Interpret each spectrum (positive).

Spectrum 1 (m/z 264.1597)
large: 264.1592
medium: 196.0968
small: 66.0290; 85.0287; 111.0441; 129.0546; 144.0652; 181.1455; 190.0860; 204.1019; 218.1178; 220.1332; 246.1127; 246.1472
Best ion formula, uncertain: C15H22NO3+. Confidence 0.80. Retention 1.0 min.
Annotated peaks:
  85.0287 C4H5O2+ loss of C11H17NO
  111.0441 C6H7O2+ loss of C9H15NO
  129.0546 C6H9O3+ loss of C9H13N
  144.0652 C6H10NO3+ loss of C9H12
  190.0860 C11H12NO2+ loss of C4H10O
  196.0968 C10H14NO3+ loss of C5H8
  204.1019 C12H14NO2+ loss of C3H8O
  218.1178 C13H16NO2+ loss of C2H6O
  220.1332 C13H18NO2+ loss of C2H4O
  264.1592 precursor

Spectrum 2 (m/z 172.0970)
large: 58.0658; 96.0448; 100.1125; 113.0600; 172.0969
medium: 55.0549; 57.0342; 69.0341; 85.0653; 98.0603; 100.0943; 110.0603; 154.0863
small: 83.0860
Ion formula C8H14NO3+; adduct and structure open. Confidence 0.99. Retention 1.0 min.
Annotated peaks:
  55.0549 C4H7+ loss of C4H7NO3
  57.0342 C3H5O+ loss of C5H9NO2
  58.0658 C3H8N+ loss of C5H6O3
  69.0341 C4H5O+ loss of C4H9NO2
  83.0860 C6H11+ loss of C2H3NO3
  85.0653 C5H9O+ loss of C3H5NO2
  96.0448 C5H6NO+ loss of C3H8O2
  98.0603 C5H8NO+ loss of C3H6O2
  100.1125 C6H14N+ loss of C2O3
  110.0603 C6H8NO+ loss of C2H6O2
  113.0600 C6H9O2+ loss of C2H5NO
  154.0863 C8H12NO2+ loss of H2O
  172.0969 precursor

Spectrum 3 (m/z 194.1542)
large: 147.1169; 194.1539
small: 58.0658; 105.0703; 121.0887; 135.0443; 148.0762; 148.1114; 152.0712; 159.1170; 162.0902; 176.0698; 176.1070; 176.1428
Ion formula C12H20NO+; adduct and structure open. Confidence 0.91. Retention 1.1 min.
Annotated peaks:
  58.0658 C3H8N+ loss of C9H12O
  105.0703 C8H9+ loss of C4H11NO
  147.1169 C11H15+ loss of CH5NO
  159.1170 C12H15+ loss of H2O + NH3
  194.1539 precursor

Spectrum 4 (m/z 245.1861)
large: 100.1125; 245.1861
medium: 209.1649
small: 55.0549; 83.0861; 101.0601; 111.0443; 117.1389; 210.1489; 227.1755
Likely formula C12H24N2O3 ([M+H]+, ion C12H25N2O3+). Confidence 0.99. Retention 1.2 min.
Annotated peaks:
  55.0549 C4H7+ loss of C8H18N2O3
  83.0861 C6H11+ loss of C6H14N2O3
  100.1125 C6H14N+ loss of C6H11NO3
  117.1389 C6H17N2+ loss of C6H8O3
  209.1649 C12H21N2O+ loss of 2 H2O
  227.1755 C12H23N2O2+ loss of H2O
  245.1861 precursor
Structure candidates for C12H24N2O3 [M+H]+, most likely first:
  0.22 6-(6-aminohexylamino)-6-oxohexanoic acid, NCCCCCCNC(=O)CCCCC(=O)O (in silico)
  0.78 none of these

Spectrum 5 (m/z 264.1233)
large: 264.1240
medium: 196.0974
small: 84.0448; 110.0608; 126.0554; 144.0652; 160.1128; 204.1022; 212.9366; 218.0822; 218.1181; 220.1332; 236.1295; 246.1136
Ion formula C14H18NO4+; adduct and structure open. Confidence 0.97. Retention 1.2 min.
Annotated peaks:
  84.0448 C4H6NO+ loss of C10H12O3
  110.0608 C6H8NO+ loss of C8H10O3
  126.0554 C6H8NO2+ loss of C8H10O2
  144.0652 C6H10NO3+ loss of C8H8O
  160.1128 C11H14N+ loss of C3H4O4
  196.0974 C10H14NO3+ loss of C4H4O
  204.1022 C12H14NO2+ loss of C2H4O2
  218.0822 C12H12NO3+ loss of C2H6O
  218.1181 C13H16NO2+ loss of CH2O2
  220.1332 C13H18NO2+ loss of CO2
  236.1295 C13H18NO3+ loss of CO
  246.1136 C14H16NO3+ loss of H2O
  264.1240 precursor

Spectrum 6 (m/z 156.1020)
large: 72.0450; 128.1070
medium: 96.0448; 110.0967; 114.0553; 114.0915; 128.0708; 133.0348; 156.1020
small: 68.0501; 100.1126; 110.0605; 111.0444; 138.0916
Ion formula C8H14NO2+; adduct and structure open. Confidence 1.00. Retention 1.2 min.
Annotated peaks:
  68.0501 C4H6N+ loss of C4H8O2
  72.0450 C3H6NO+ loss of C5H8O
  96.0448 C5H6NO+ loss of C3H8O
  100.1126 C6H14N+ loss of C2O2
  110.0605 C6H8NO+ loss of C2H6O
  110.0967 C7H12N+ loss of CH2O2
  111.0444 C6H7O2+ loss of C2H7N
  114.0553 C5H8NO2+ loss of C3H6
  114.0915 C6H12NO+ loss of C2H2O
  128.0708 C6H10NO2+ loss of C2H4
  128.1070 C7H14NO+ loss of CO
  138.0916 C8H12NO+ loss of H2O
  156.1020 precursor

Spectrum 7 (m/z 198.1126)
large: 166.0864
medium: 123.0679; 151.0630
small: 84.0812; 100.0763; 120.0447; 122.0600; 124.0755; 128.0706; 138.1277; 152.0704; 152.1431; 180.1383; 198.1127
Likely formula C10H15NO3 ([M+H]+, ion C10H16NO3+). Confidence 0.96. Retention 1.3 min.
Annotated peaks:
  100.0763 C5H10NO+ loss of C5H6O2
  120.0447 C7H6NO+ loss of C3H10O2
  122.0600 C7H8NO+ loss of C3H8O2
  123.0679 C7H9NO+•
  128.0706 C6H10NO2+ loss of C4H6O
  151.0630 C8H9NO2+•
  166.0864 C9H12NO2+ loss of CH4O
  198.1127 precursor

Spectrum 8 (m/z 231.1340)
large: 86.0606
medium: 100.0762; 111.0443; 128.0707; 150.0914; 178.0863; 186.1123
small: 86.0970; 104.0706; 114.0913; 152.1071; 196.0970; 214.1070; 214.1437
Ion formula C10H19N2O4+; adduct and structure open. Likely class: Carboxylic acids and derivatives. Confidence 1.00. Retention 1.3 min.
Annotated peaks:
  86.0606 C4H8NO+ loss of C6H11NO3
  86.0970 C5H12N+ loss of C5H7NO4
  100.0762 C5H10NO+ loss of C5H9NO3
  111.0443 C6H7O2+ loss of C4H12N2O2
  128.0707 C6H10NO2+ loss of C4H9NO2
  150.0914 C9H12NO+ loss of CH7NO3
  178.0863 C10H12NO2+ loss of 2 H2O + NH3
  186.1123 C9H16NO3+ loss of CH3NO

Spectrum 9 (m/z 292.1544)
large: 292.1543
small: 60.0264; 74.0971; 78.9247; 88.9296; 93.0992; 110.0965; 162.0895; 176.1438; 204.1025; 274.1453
Ion formula C16H22NO4+; adduct and structure open. Confidence 0.93. Retention 1.3 min.
Annotated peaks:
  74.0971 C4H12N+
  110.0965 C7H12N+ loss of C9H10O4
  176.1438 C12H18N+ loss of C4H4O4
  204.1025 C12H14NO2+ loss of C4H8O2
  274.1453 C16H20NO3+ loss of H2O
  292.1543 precursor

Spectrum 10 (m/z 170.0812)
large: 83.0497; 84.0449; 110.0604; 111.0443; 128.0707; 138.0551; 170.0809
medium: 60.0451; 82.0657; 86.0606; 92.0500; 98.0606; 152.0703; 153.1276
Ion formula C8H12NO3+; adduct and structure open. Confidence 1.00. Retention 1.4 min.
Annotated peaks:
  60.0451 C2H6NO+ loss of C6H6O2
  82.0657 C5H8N+ loss of C3H4O3
  83.0497 C5H7O+ loss of C3H5NO2
  84.0449 C4H6NO+ loss of C4H6O2
  86.0606 C4H8NO+ loss of C4H4O2
  92.0500 C6H6N+ loss of C2H6O3
  98.0606 C5H8NO+ loss of C3H4O2
  110.0604 C6H8NO+ loss of C2H4O2
  111.0443 C6H7O2+ loss of C2H5NO
  128.0707 C6H10NO2+ loss of C2H2O
  138.0551 C7H8NO2+ loss of CH4O
  152.0703 C8H10NO2+ loss of H2O
  170.0809 precursor

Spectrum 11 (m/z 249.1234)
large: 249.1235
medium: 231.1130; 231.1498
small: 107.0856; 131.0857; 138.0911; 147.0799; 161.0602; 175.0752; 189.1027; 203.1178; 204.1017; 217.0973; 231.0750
Ion formula C13H17N2O3+; adduct and structure open. Confidence 1.00. Retention 1.4 min.
Annotated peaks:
  107.0856 C8H11+ loss of C5H6N2O3
  131.0857 C10H11+ loss of C3H6N2O3
  138.0911 C8H12NO+ loss of C5H5NO2
  147.0799 C10H11O+ loss of C3H6N2O2
  161.0602 C10H9O2+ loss of C3H8N2O
  175.0752 C11H11O2+ loss of C2H6N2O
  189.1027 C11H13N2O+ loss of C2H4O2
  203.1178 C12H15N2O+ loss of CH2O2
  204.1017 C12H14NO2+ loss of CH3NO
  217.0973 C12H13N2O2+ loss of CH4O
  231.1130 C13H15N2O2+ loss of H2O
  249.1235 precursor

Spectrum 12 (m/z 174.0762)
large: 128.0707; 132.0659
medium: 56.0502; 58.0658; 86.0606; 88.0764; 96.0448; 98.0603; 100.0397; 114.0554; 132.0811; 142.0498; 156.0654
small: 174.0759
Likely formula C7H11NO4 ([M+H]+, ion C7H12NO4+). Confidence 0.97. Retention 1.4 min.
Annotated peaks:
  56.0502 C3H6N+ loss of C4H6O4
  58.0658 C3H8N+ loss of C4H4O4
  86.0606 C4H8NO+ loss of C3H4O3
  88.0764 C4H10NO+ loss of C3H2O3
  96.0448 C5H6NO+ loss of C2H6O3
  98.0603 C5H8NO+ loss of C2H4O3
  100.0397 C4H6NO2+ loss of C3H6O2
  114.0554 C5H8NO2+ loss of C2H4O2
  128.0707 C6H10NO2+ loss of CH2O2
  132.0659 C5H10NO3+ loss of C2H2O
  142.0498 C6H8NO3+ loss of CH4O
  156.0654 C7H10NO3+ loss of H2O
  174.0759 precursor

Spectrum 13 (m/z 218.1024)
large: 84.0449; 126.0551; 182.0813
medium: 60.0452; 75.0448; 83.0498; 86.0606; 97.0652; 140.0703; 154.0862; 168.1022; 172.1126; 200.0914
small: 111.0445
Ion formula C9H16NO5+; adduct and structure open. Confidence 0.99. Retention 1.4 min.
Annotated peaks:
  60.0452 C2H6NO+ loss of C7H10O4
  75.0448 C3H7O2+ loss of C6H9NO3
  83.0498 C5H7O+ loss of C4H9NO4
  84.0449 C4H6NO+ loss of C5H10O4
  86.0606 C4H8NO+ loss of C5H8O4
  97.0652 C6H9O+ loss of C3H7NO4
  111.0445 C6H7O2+ loss of C3H9NO3
  126.0551 C6H8NO2+ loss of C3H8O3
  140.0703 C7H10NO2+ loss of C2H6O3
  154.0862 C8H12NO2+ loss of CH2O2 + H2O
  182.0813 C9H12NO3+ loss of 2 H2O
  200.0914 C9H14NO4+ loss of H2O
Structure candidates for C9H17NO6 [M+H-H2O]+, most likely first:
  0.16 COCC1OC(O)C(NC(C)=O)C(O)C1O
  0.05 COC1C(CO)OC(O)C(NC(C)=O)C1O
  0.03 COC1C(O)C(CO)OC(O)C1NC(C)=O
  0.76 none of these

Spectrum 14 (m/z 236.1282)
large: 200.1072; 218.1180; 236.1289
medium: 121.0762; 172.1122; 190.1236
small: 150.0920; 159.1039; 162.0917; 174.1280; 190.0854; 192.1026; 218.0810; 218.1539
Likely formula C13H17NO3 ([M+H]+, ion C13H18NO3+). Confidence 0.91. Retention 1.4 min.
Annotated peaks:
  150.0920 C9H12NO+ loss of C4H6O2
  162.0917 C10H12NO+ loss of C3H6O2
  172.1122 C12H14N+ loss of CH2O2 + H2O
  174.1280 C12H16N+ loss of CH2O3
  190.1236 C12H16NO+ loss of CH2O2
  192.1026 C11H14NO2+ loss of C2H4O
  200.1072 C13H14NO+ loss of 2 H2O
  218.1180 C13H16NO2+ loss of H2O
  236.1289 precursor
Structure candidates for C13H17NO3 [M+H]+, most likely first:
  0.08 Virosine B, O=C1C=C2CC3C(O)CC2(O1)C1CCCCN31
  0.04 O=C1C=C2CC(O)C3CC2(O1)C1CCCCN31
  0.88 none of these

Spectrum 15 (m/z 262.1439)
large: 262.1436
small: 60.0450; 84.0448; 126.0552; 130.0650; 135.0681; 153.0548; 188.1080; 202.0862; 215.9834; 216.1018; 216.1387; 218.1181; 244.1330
Ion formula C15H20NO3+; adduct and structure open. Confidence 0.96. Retention 1.4 min.
Annotated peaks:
  60.0450 C2H6NO+
  84.0448 C4H6NO+ loss of C11H14O2
  126.0552 C6H8NO2+ loss of C9H12O
  130.0650 C9H8N+ loss of C6H12O3
  135.0681 C8H9NO+•
  153.0548 C8H9O3+ loss of C7H11N
  188.1080 C12H14NO+ loss of C3H6O2
  202.0862 C12H12NO2+ loss of C3H8O
  216.1018 C13H14NO2+ loss of C2H6O
  216.1387 C14H18NO+ loss of CH2O2
  218.1181 C13H16NO2+ loss of C2H4O
  244.1330 C15H18NO2+ loss of H2O
  262.1436 precursor
Structure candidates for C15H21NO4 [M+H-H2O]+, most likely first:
  0.30 2-(cyclohexylamino)-3-(3,4-dihydroxyphenyl)propanoic acid, O=C(O)C(Cc1ccc(O)c(O)c1)NC1CCCCC1
  0.70 none of these

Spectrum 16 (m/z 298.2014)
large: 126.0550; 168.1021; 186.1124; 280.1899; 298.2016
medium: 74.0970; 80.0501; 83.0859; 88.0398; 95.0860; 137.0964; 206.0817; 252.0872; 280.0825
Ion formula C16H28NO4+; adduct and structure open. Confidence 1.00. Retention 1.4 min.
Annotated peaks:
  74.0970 C4H12N+
  80.0501 C5H6N+
  83.0859 C6H11+
  88.0398 C3H6NO2+
  95.0860 C7H11+
  126.0550 C6H8NO2+ loss of C10H20O2
  137.0964 C9H13O+ loss of C7H15NO3
  168.1021 C9H14NO2+ loss of C7H14O2
  186.1124 C9H16NO3+ loss of C7H12O
  298.2016 precursor

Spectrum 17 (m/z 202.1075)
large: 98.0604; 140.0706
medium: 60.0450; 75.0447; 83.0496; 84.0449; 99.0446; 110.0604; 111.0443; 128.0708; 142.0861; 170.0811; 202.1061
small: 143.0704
Ion formula C9H16NO4+; adduct and structure open. Confidence 1.00. Retention 1.5 min.
Annotated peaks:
  60.0450 C2H6NO+ loss of C7H10O3
  75.0447 C3H7O2+ loss of C6H9NO2
  83.0496 C5H7O+ loss of C4H9NO3
  84.0449 C4H6NO+ loss of C5H10O3
  98.0604 C5H8NO+ loss of C4H8O3
  99.0446 C5H7O2+ loss of C4H9NO2
  110.0604 C6H8NO+ loss of C3H8O3
  111.0443 C6H7O2+ loss of C3H9NO2
  128.0708 C6H10NO2+ loss of C3H6O2
  140.0706 C7H10NO2+ loss of C2H6O2
  142.0861 C7H12NO2+ loss of C2H4O2
  143.0704 C7H11O3+ loss of C2H5NO
  170.0811 C8H12NO3+ loss of CH4O
  202.1061 precursor

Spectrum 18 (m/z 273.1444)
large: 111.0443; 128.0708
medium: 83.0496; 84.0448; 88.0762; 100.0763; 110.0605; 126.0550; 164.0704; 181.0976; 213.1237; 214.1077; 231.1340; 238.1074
Ion formula C12H21N2O5+; adduct and structure open. Confidence 0.99. Retention 1.5 min.
Annotated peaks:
  83.0496 C5H7O+ loss of C7H14N2O4
  84.0448 C4H6NO+ loss of C8H15NO4
  88.0762 C4H10NO+ loss of C8H11NO4
  100.0763 C5H10NO+ loss of C7H11NO4
  110.0605 C6H8NO+ loss of C6H13NO4
  111.0443 C6H7O2+ loss of C6H14N2O3
  126.0550 C6H8NO2+ loss of C6H13NO3
  128.0708 C6H10NO2+ loss of C6H11NO3
  164.0704 C9H10NO2+ loss of C3H11NO3
  181.0976 C9H13N2O2+ loss of C3H8O3
  213.1237 C10H17N2O3+ loss of C2H4O2
  214.1077 C10H16NO4+ loss of C2H5NO
  231.1340 C10H19N2O4+ loss of C2H2O
  238.1074 C12H16NO4+ loss of H2O + NH3

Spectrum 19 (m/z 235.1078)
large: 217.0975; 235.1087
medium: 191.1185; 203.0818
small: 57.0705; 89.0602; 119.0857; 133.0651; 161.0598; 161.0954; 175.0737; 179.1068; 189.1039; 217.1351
Ion formula C12H15N2O3+; adduct and structure open. Confidence 1.00. Retention 1.5 min.
Annotated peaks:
  57.0705 C4H9+ loss of C8H6N2O3
  119.0857 C9H11+ loss of C3H4N2O3
  133.0651 C9H9O+ loss of C3H6N2O2
  161.0598 C10H9O2+ loss of C2H6N2O
  179.1068 C11H15O2+ loss of CN2O
  191.1185 C11H15N2O+ loss of CO2
  203.0818 C11H11N2O2+ loss of CH4O
  217.0975 C12H13N2O2+ loss of H2O
  235.1087 precursor

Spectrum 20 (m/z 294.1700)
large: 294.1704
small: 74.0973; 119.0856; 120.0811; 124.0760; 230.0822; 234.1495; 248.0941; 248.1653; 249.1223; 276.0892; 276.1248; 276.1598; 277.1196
Ion formula C16H24NO4+; adduct and structure open. Confidence 0.97. Retention 1.5 min.
Annotated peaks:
  74.0973 C4H12N+
  119.0856 C9H11+ loss of C7H13NO4
  120.0811 C8H10N+ loss of C8H14O4
  124.0760 C7H10NO+ loss of C9H14O3
  234.1495 C14H20NO2+ loss of C2H4O2
  248.1653 C15H22NO2+ loss of CH2O2
  276.1598 C16H22NO3+ loss of H2O
  294.1704 precursor

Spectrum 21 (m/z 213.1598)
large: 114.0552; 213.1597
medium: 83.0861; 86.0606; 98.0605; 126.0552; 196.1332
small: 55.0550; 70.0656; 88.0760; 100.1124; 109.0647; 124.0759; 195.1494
Ion formula C11H21N2O2+; adduct and structure open. Confidence 0.99. Retention 1.5 min.
Annotated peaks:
  55.0550 C4H7+ loss of C7H14N2O2
  70.0656 C4H8N+ loss of C7H13NO2
  83.0861 C6H11+ loss of C5H10N2O2
  86.0606 C4H8NO+ loss of C7H13NO
  88.0760 C4H10NO+ loss of C7H11NO
  98.0605 C5H8NO+ loss of C6H13NO
  100.1124 C6H14N+ loss of C5H7NO2
  109.0647 C7H9O+ loss of C4H12N2O
  114.0552 C5H8NO2+ loss of C6H13N
  124.0759 C7H10NO+ loss of C4H11NO
  126.0552 C6H8NO2+ loss of C5H13N
  195.1494 C11H19N2O+ loss of H2O
  196.1332 C11H18NO2+ loss of NH3
  213.1597 precursor

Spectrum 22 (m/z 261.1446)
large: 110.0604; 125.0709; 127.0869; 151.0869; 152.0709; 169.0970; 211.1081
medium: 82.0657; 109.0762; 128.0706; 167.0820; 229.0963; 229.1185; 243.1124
Likely formula C11H20N2O5 ([M+H]+, ion C11H21N2O5+). Likely class: Organooxygen compounds. Confidence 0.99. Retention 1.5 min.
Annotated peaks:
  82.0657 C5H8N+ loss of C6H13NO5
  109.0762 C6H9N2+ loss of C5H12O5
  110.0604 C6H8NO+ loss of C5H13NO4
  125.0709 C6H9N2O+ loss of C5H12O4
  127.0869 C6H11N2O+ loss of C5H10O4
  128.0706 C6H10NO2+ loss of C5H11NO3
  151.0869 C8H11N2O+ loss of C3H10O4
  152.0709 C8H10NO2+ loss of C3H11NO3
  167.0820 C8H11N2O2+ loss of C3H10O3
  169.0970 C8H13N2O2+ loss of C3H8O3
  211.1081 C10H15N2O3+ loss of CH6O2
  229.1185 C10H17N2O4+ loss of CH4O

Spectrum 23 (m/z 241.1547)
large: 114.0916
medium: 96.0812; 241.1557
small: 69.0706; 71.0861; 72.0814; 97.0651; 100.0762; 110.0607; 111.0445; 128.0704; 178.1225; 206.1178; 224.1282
Ion formula C12H21N2O3+; adduct and structure open. Confidence 1.00. Retention 1.5 min.
Annotated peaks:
  69.0706 C5H9+ loss of C7H12N2O3
  71.0861 C5H11+ loss of C7H10N2O3
  72.0814 C4H10N+ loss of C8H11NO3
  96.0812 C6H10N+ loss of C6H11NO3
  111.0445 C6H7O2+ loss of C6H14N2O
  114.0916 C6H12NO+ loss of C6H9NO2
  128.0704 C6H10NO2+ loss of C6H11NO
  178.1225 C11H16NO+ loss of CH5NO2
  206.1178 C12H16NO2+ loss of H2O + NH3
  224.1282 C12H18NO3+ loss of NH3
  241.1557 precursor

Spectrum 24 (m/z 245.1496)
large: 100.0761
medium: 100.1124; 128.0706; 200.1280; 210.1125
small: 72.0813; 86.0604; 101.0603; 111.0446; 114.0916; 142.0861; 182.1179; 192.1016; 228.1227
Likely formula C11H20N2O4 ([M+H]+, ion C11H21N2O4+). Confidence 0.75. Retention 1.6 min.
Annotated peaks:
  100.0761 C5H10NO+ loss of C6H11NO3
  100.1124 C6H14N+ loss of C5H7NO4
  101.0603 C5H9O2+ loss of C6H12N2O2
  111.0446 C6H7O2+ loss of C5H14N2O2
  114.0916 C6H12NO+ loss of C5H9NO3
  128.0706 C6H10NO2+ loss of C5H11NO2
  182.1179 C10H16NO2+ loss of CH5NO2
  200.1280 C10H18NO3+ loss of CH3NO
  210.1125 C11H16NO3+ loss of H2O + NH3

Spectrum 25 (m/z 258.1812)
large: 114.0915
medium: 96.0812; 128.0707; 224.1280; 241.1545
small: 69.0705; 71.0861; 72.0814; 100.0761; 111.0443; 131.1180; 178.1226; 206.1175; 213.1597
Ion formula C12H24N3O3+; adduct and structure open. Likely class: Fatty Acyls. Confidence 1.00. Retention 1.6 min.
Annotated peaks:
  96.0812 C6H10N+ loss of C6H14N2O3
  100.0761 C5H10NO+ loss of C7H14N2O2
  111.0443 C6H7O2+ loss of C6H17N3O
  114.0915 C6H12NO+ loss of C6H12N2O2
  128.0707 C6H10NO2+ loss of C6H14N2O
  131.1180 C6H15N2O+ loss of C6H9NO2
  241.1545 C12H21N2O3+ loss of NH3

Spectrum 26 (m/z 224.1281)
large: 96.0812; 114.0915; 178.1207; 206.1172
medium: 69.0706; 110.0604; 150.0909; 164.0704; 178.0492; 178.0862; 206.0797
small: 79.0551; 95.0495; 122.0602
Ion formula C12H18NO3+; adduct and structure open. Confidence 1.00. Retention 1.6 min.
Annotated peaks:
  69.0706 C5H9+ loss of C7H9NO3
  79.0551 C6H7+ loss of C6H11NO3
  95.0495 C6H7O+ loss of C6H11NO2
  96.0812 C6H10N+ loss of C6H8O3
  110.0604 C6H8NO+ loss of C6H10O2
  114.0915 C6H12NO+ loss of C6H6O2
  122.0602 C7H8NO+ loss of C5H10O2
  150.0909 C9H12NO+ loss of C3H6O2
  164.0704 C9H10NO2+ loss of C3H8O
  178.0862 C10H12NO2+ loss of C2H6O
  206.1172 C12H16NO2+ loss of H2O

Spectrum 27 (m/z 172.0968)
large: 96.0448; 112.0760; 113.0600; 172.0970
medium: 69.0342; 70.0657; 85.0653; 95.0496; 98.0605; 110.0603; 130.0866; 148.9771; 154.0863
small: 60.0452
Ion formula C8H14NO3+; adduct and structure open. Confidence 0.99. Retention 1.6 min.
Annotated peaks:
  60.0452 C2H6NO+ loss of C6H8O2
  69.0342 C4H5O+ loss of C4H9NO2
  70.0657 C4H8N+ loss of C4H6O3
  85.0653 C5H9O+ loss of C3H5NO2
  95.0496 C6H7O+ loss of C2H7NO2
  96.0448 C5H6NO+ loss of C3H8O2
  98.0605 C5H8NO+ loss of C3H6O2
  110.0603 C6H8NO+ loss of C2H6O2
  112.0760 C6H10NO+ loss of C2H4O2
  113.0600 C6H9O2+ loss of C2H5NO
  130.0866 C6H12NO2+ loss of C2H2O
  154.0863 C8H12NO2+ loss of H2O
  172.0970 precursor

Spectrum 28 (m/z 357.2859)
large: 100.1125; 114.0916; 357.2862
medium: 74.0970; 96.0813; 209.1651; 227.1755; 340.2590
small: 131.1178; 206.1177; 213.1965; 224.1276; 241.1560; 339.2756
Likely formula C18H36N4O3 ([M+H]+, ion C18H37N4O3+). Confidence 0.95. Retention 1.6 min.
Annotated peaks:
  74.0970 C4H12N+
  96.0813 C6H10N+
  100.1125 C6H14N+
  114.0916 C6H12NO+
  131.1178 C6H15N2O+
  209.1651 C12H21N2O+ loss of C6H16N2O2
  213.1965 C12H25N2O+ loss of C6H12N2O2
  227.1755 C12H23N2O2+ loss of C6H14N2O
  241.1560 C12H21N2O3+ loss of C6H16N2
  339.2756 C18H35N4O2+ loss of H2O
  357.2862 precursor

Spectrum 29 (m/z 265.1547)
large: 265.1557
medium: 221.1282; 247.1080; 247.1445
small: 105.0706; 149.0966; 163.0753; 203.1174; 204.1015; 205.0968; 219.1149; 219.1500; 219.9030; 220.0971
Ion formula C14H21N2O3+; adduct and structure open. Confidence 0.99. Retention 1.6 min.
Annotated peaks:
  105.0706 C8H9+ loss of C6H12N2O3
  149.0966 C10H13O+ loss of C4H8N2O2
  163.0753 C10H11O2+ loss of C4H10N2O
  204.1015 C12H14NO2+ loss of C2H7NO
  205.0968 C11H13N2O2+ loss of C3H8O
  219.1500 C13H19N2O+ loss of CH2O2
  220.0971 C12H14NO3+ loss of C2H7N
  221.1282 C12H17N2O2+ loss of C2H4O
  247.1445 C14H19N2O2+ loss of H2O
  265.1557 precursor

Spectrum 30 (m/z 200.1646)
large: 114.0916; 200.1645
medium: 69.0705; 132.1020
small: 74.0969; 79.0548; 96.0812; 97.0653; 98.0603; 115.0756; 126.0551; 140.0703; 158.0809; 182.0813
Likely formula C11H21NO2 ([M+H]+, ion C11H22NO2+). Likely class: Fatty Acyls. Confidence 0.90. Retention 1.6 min.
Annotated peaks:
  69.0705 C5H9+ loss of C6H13NO2
  79.0548 C6H7+ loss of C5H15NO2
  96.0812 C6H10N+ loss of C5H12O2
  97.0653 C6H9O+ loss of C5H13NO
  114.0916 C6H12NO+ loss of C5H10O
  115.0756 C6H11O2+ loss of C5H11N
  132.1020 C6H14NO2+ loss of C5H8
  200.1645 precursor
Structure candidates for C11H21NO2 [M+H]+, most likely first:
  0.14 6-(cyclopentylamino)hexanoic acid, O=C(O)CCCCCNC1CCCC1
  0.03 cyclopentyl 6-aminohexanoate, NCCCCCC(=O)OC1CCCC1
  0.83 none of these

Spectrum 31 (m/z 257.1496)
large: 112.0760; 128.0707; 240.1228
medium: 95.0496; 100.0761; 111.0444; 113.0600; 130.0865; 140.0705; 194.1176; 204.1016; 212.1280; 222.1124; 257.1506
Ion formula C12H21N2O4+; adduct and structure open. Confidence 0.99. Retention 1.7 min.
Annotated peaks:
  95.0496 C6H7O+ loss of C6H14N2O3
  100.0761 C5H10NO+ loss of C7H11NO3
  111.0444 C6H7O2+ loss of C6H14N2O2
  112.0760 C6H10NO+ loss of C6H11NO3
  113.0600 C6H9O2+ loss of C6H12N2O2
  128.0707 C6H10NO2+ loss of C6H11NO2
  130.0865 C6H12NO2+ loss of C6H9NO2
  140.0705 C7H10NO2+ loss of C5H11NO2
  194.1176 C11H16NO2+ loss of CH5NO2
  204.1016 C12H14NO2+ loss of 2 H2O + NH3
  212.1280 C11H18NO3+ loss of CH3NO
  222.1124 C12H16NO3+ loss of H2O + NH3
  240.1228 C12H18NO4+ loss of NH3
  257.1506 precursor

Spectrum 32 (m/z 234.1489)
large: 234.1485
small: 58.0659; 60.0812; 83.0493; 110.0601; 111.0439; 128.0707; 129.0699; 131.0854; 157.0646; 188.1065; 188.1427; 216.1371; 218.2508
Ion formula C14H20NO2+; adduct and structure open. Confidence 0.94. Retention 1.7 min.
Annotated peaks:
  58.0659 C3H8N+ loss of C11H12O2
  60.0812 C3H10N+ loss of C11H10O2
  83.0493 C5H7O+ loss of C9H13NO
  110.0601 C6H8NO+ loss of C8H12O
  111.0439 C6H7O2+ loss of C8H13N
  128.0707 C6H10NO2+ loss of C8H10
  129.0699 C10H9+ loss of C4H11NO2
  131.0854 C10H11+ loss of C4H9NO2
  157.0646 C11H9O+ loss of C3H11NO
  234.1485 precursor

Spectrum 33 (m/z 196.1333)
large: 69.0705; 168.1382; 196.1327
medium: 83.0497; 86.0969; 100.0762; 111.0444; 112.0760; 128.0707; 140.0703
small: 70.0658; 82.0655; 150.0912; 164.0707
Ion formula C11H18NO2+; adduct and structure open. May be an in-source fragment. Confidence 1.00. Retention 1.7 min.
Annotated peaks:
  69.0705 C5H9+ loss of C6H9NO2
  70.0658 C4H8N+ loss of C7H10O2
  82.0655 C5H8N+ loss of C6H10O2
  83.0497 C5H7O+ loss of C6H11NO
  86.0969 C5H12N+ loss of C6H6O2
  100.0762 C5H10NO+ loss of C6H8O
  111.0444 C6H7O2+ loss of C5H11N
  112.0760 C6H10NO+ loss of C5H8O
  128.0707 C6H10NO2+ loss of C5H8
  140.0703 C7H10NO2+ loss of C4H8
  150.0912 C9H12NO+ loss of C2H6O
  168.1382 C10H18NO+ loss of CO
  196.1327 precursor

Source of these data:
Source given for the study: environmental samples
Mass spectrometer: Q Exactive HF
Preparation in this study: Seawater DOM solid-phase extracted on PPL cartridges; LC-MS/MS in positive mode on a Q Exactive HF.
Extract: PPL solid-phase extraction
Method: LC-MS/MS positive mode, Q Exactive HF
Setting: incubation experiment E3
Material: seawater dissolved organic matter
Title: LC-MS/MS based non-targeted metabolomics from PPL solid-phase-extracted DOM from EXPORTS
